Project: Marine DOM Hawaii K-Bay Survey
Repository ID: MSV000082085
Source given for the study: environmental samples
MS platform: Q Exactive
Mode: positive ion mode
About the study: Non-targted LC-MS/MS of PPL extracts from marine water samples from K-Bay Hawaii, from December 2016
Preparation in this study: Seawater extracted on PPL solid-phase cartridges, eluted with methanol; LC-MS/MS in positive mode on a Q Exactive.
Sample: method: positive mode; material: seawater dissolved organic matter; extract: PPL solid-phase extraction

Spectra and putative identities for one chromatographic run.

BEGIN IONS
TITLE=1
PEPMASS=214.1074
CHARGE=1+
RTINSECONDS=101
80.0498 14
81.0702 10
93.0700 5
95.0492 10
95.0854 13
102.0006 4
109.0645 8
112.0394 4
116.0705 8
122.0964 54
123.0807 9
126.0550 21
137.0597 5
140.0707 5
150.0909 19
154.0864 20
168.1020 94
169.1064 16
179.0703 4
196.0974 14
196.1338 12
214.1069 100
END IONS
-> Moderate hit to kainic acid, C(C(=O)O)C1C(C(=C)C)CNC1C(=O)O; C10H15NO4 as [M+H]+. The formula is firmer than the structure.
Fragment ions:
  80.0498 C5H6N+ (loss of C5H10O4)
  81.0702 C6H9+ (loss of C4H7NO4)
  93.0700 C7H9+ (loss of C3H7NO4)
  95.0492 C6H7O+ (loss of C4H9NO3)
  95.0854 C7H11+ (loss of C3H5NO4)
  109.0645 C7H9O+ (loss of C3H7NO3)
  112.0394 C5H6NO2+ (loss of C5H10O2)
  116.0705 C5H10NO2+ (loss of C5H6O2)
  122.0964 C8H12N+ (loss of C2H4O4)
  123.0807 C8H11O+ (loss of C2H5NO3)
  126.0550 C6H8NO2+ (loss of C4H8O2)
  137.0597 C8H9O2+ (loss of C2H7NO2)
  140.0707 C7H10NO2+ (loss of C3H6O2)
  150.0909 C9H12NO+ (loss of CH2O2 + H2O)
  154.0864 C8H12NO2+ (loss of C2H4O2)
  168.1020 C9H14NO2+ (loss of CH2O2)
  196.0974 C10H14NO3+ (loss of H2O)
  214.1069 precursor

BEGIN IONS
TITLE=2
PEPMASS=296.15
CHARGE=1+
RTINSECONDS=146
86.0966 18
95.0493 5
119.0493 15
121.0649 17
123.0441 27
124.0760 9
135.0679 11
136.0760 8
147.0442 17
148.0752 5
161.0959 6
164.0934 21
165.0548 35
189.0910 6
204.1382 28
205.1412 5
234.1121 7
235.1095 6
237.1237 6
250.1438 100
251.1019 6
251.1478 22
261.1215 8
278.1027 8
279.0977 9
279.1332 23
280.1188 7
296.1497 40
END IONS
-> C15H21NO5, [M+H]+: CC(C)CC(NC(Cc1ccc(O)cc1)C(=O)O)C(=O)O or an isomer (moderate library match). The spectrum does not separate it from CCC(C)C(NC(Cc1ccc(O)cc1)C(=O)O)C(=O)O.
Fragment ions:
  86.0966 C5H12N+
  95.0493 C6H7O+
  119.0493 C8H7O+ (loss of C7H15NO4)
  121.0649 C8H9O+ (loss of C7H13NO4)
  123.0441 C7H7O2+ (loss of C8H15NO3)
  135.0679 C8H9NO+•
  136.0760 C8H10NO+ (loss of C7H12O4)
  147.0442 C9H7O2+ (loss of C6H15NO3)
  148.0752 C9H10NO+ (loss of C6H12O4)
  165.0548 C9H9O3+ (loss of C6H13NO2)
  204.1382 C13H18NO+ (loss of C2H4O4)
  250.1438 C14H20NO3+ (loss of CH2O2)
  296.1497 precursor

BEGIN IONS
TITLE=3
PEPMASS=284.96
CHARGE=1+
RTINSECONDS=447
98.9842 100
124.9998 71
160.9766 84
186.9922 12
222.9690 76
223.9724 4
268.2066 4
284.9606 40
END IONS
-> C6H12Cl3O4P, seen as [M+H]+. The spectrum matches Tris(2-chloroethyl) phosphate, O=P(OCCCl)(OCCCl)OCCCl (MSI level 2). Regioisomers cannot be ruled out by MS2.

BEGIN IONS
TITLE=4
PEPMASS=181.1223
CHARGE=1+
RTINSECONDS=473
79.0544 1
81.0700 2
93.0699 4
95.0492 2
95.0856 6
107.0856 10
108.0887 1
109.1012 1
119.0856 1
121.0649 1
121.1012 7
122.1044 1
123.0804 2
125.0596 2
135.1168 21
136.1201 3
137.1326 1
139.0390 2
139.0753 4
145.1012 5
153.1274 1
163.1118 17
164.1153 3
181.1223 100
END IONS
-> C11H16O2, seen as [M+H]+. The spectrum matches Dihydroactinidiolide, CC1(C)CCCC2(C)OC(=O)C=C12 (MSI level 2). Class: Organoheterocyclic compounds > Benzofurans.
Fragment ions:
  79.0544 C6H7+ (loss of C5H10O2)
  81.0700 C6H9+ (loss of C5H8O2)
  93.0699 C7H9+ (loss of C4H8O2)
  95.0856 C7H11+ (loss of C4H6O2)
  107.0856 C8H11+ (loss of C3H6O2)
  109.1012 C8H13+ (loss of C3H4O2)
  119.0856 C9H11+ (loss of C2H6O2)
  121.0649 C8H9O+ (loss of C3H8O)
  121.1012 C9H13+ (loss of C2H4O2)
  123.0804 C8H11O+ (loss of C3H6O)
  125.0596 C7H9O2+ (loss of C4H8)
  135.1168 C10H15+ (loss of CH2O2)
  137.1326 C10H17+ (loss of CO2)
  139.0753 C8H11O2+ (loss of C3H6)
  145.1012 C11H13+ (loss of 2 H2O)
  153.1274 C10H17O+ (loss of CO)
  163.1118 C11H15O+ (loss of H2O)
  181.1223 precursor

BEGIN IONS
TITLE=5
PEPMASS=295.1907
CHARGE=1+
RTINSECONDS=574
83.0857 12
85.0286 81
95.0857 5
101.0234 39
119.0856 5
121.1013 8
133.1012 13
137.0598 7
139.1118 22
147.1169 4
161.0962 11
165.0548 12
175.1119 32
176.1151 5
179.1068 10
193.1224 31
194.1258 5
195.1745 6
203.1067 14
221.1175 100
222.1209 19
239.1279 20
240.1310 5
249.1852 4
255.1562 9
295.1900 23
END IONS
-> Level 3: C17H26O4 | [M+H]+ | 6-Gingerol or isomer | CCCCCC(O)CC(=O)CCc1ccc(O)c(OC)c1.
Fragment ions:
  85.0286 C4H5O2+
  101.0234 C4H5O3+ (loss of C13H22O)
  121.1013 C9H13+ (loss of C8H14O4)
  139.1118 C9H15O+ (loss of C8H12O3)
  165.0548 C9H9O3+ (loss of C8H18O)
  175.1119 C12H15O+ (loss of C5H12O3)
  179.1068 C11H15O2+ (loss of C6H12O2)
  193.1224 C12H17O2+ (loss of C5H10O2)
  221.1175 C13H17O3+ (loss of C4H10O)
  239.1279 C13H19O4+ (loss of C4H8)
  295.1900 precursor
